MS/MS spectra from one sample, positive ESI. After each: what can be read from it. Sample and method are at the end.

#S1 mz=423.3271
intense	165.0915 [C10H13O2+]
moderate	81.0707 [C6H9+] / 95.0863 [C7H11+] / 109.1017 [C8H13+] / 164.0837 [C10H12O2+•] / 203.1071 [C13H15O2+] / 205.1228 [C13H17O2+]
faint	69.0708 [C5H9+] / 107.0862 [C8H11+] / 121.1017 [C9H13+] / 123.1172 [C9H15+] / 135.1173 [C10H15+] / 137.1329 [C10H17+] / 149.1331 [C11H17+] / 166.0961 / 191.1072 [C12H15O2+] / 217.1233 [C14H17O2+] / 220.1461
ID: Ion formula probably C29H43O2+. Likely class: Prenol lipids. RT = 8.0 min.
Structure candidates, most likely first: Vatiquinone, CC(C)=CCCC(C)=CCCC(C)=CCCC(C)(O)CCC1=C(C)C(=O)C(C)=C(C)C1=O as [M+H-H2O]+ 0.07; CC(C=CC1C(C)CCCC1(C)C)=CC=CC1(C)CCc2c(C)c(O)c(C)c(C)c2O1 as [M+H]+ 0.06; CC(C)=CCCC(C)=CCCC(C)=CC=CC1(C)CCc2c(C)c(O)c(C)c(C)c2O1 as [M+H]+ (in silico) 0.04; other 0.83

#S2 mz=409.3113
intense	151.0758 [C9H11O2+] / 189.0917 [C12H13O2+] / 191.1073 [C12H15O2+] / 203.1073 [C13H15O2+]
moderate	81.0707 [C6H9+] / 95.0863 [C7H11+] / 109.1018 [C8H13+] / 121.1017 [C9H13+] / 135.1174 [C10H15+] / 150.0679 [C9H10O2+•] / 205.1232 [C13H17O2+] / 409.3104 [C28H41O2+ (precursor)]
faint	107.0862 [C8H11+] / 123.1173 [C9H15+] / 149.1331 [C11H17+] / 152.0837 / 206.1306 / 217.1236 [C14H17O2+]
ID: The ion is C28H41O2+. Likely class: Prenol lipids. RT = 7.6 min.
Structure candidates for C28H42O3 [M+H-H2O]+, most likely first: 13'-Hydroxy-gamma-tocotrienol, CC(=CCCC(C)=CCCC(C)=CCCC1(C)CCc2cc(O)c(C)c(C)c2O1)CO 0.12; other 0.88

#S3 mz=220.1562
intense	109.0767 [C6H9N2+] / 110.0720 [C5H8N3+] / 111.0923 [C6H11N2+] / 112.0876 [C5H10N3+] / 136.0874 [C7H10N3+ (C4H8N2 lost)] / 137.0824 [C6H9N4+ (C5H9N lost)] / 138.1029 [C7H12N3+ (C4H6N2 lost)] / 162.1029 [C9H12N3+ (C2H6N2 lost)] / 177.1139 / 178.1093 [C8H12N5+ (C3H6 lost)] / 179.1296 [C9H15N4+ (C2H3N lost)] / 220.1562 [C11H18N5+ (precursor)]
moderate	97.0768 [C5H9N2+] / 124.0875 [C6H10N3+ (C5H8N2 lost)] / 137.1074 [C8H13N2+ (C3H5N3 lost)] / 151.0980 [C7H11N4+ (C4H7N lost)] / 202.1098 / 203.1294 [C11H15N4+ (NH3 lost)]
ID: Ion formula probably C11H18N5+. RT = 7.6 min

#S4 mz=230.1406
intense	188.0933 [C9H10N5+ (C3H6 lost)] / 189.1147 [C10H13N4+ (C2H3N lost)] / 230.1406 [C12H16N5+ (precursor)]
moderate	109.0766 [C6H9N2+] / 110.0719 [C5H8N3+] / 122.0718 [C6H8N3+] / 136.0871 [C7H10N3+ (C5H6N2 lost)] / 147.0667 [C7H7N4+ (C5H9N lost)] / 148.0871 [C8H10N3+ (C4H6N2 lost)] / 149.0825 [C7H9N4+ (C5H7N lost)] / 161.0824 [C8H9N4+ (C4H7N lost)] / 163.0980 [C8H11N4+ (C4H5N lost)] / 173.0827 [C9H9N4+ (C3H7N lost)] / 187.0983 [C10H11N4+ (C2H5N lost)] / 190.1088 [C9H12N5+ (C3H4 lost)] / 191.1169 [C9H13N5+•] / 202.1095 [C10H12N5+ (C2H4 lost)] / 214.1092 [C11H12N5+ (CH4 lost)]
ID: Ion formula probably C12H16N5+. This ion alone may not settle the call. RT = 8.3 min

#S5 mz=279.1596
intense	149.0236 [C8H5O3+]
faint	57.0708 [C4H9+] / 90.9773 / 97.0768 / 109.0765 / 110.0718 / 111.0922 / 112.0876 / 124.0873 / 126.1032 / 136.0869 / 138.1029 / 150.0270 / 152.1181 / 238.1099 / 252.1241 / 253.1207 / 279.1589 [C16H23O4+ (precursor)]
ID: The ion is C16H23O4+. Likely class: Benzene and substituted derivatives. RT = 8.6 min.
Structure candidates for C16H22O4 [M+H]+, most likely first: Dibutyl phthalate, CCCCOC(=O)c1ccccc1C(=O)OCCCC 0.30; Diisobutyl phthalate, CC(C)COC(=O)c1ccccc1C(=O)OCC(C)C 0.05; other 0.65

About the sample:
Sample origin: Mus musculus
Acquired on: Q Exactive Plus
Strain: Neuro-2a
Treatment: acetamiprid
Material: cells
Title: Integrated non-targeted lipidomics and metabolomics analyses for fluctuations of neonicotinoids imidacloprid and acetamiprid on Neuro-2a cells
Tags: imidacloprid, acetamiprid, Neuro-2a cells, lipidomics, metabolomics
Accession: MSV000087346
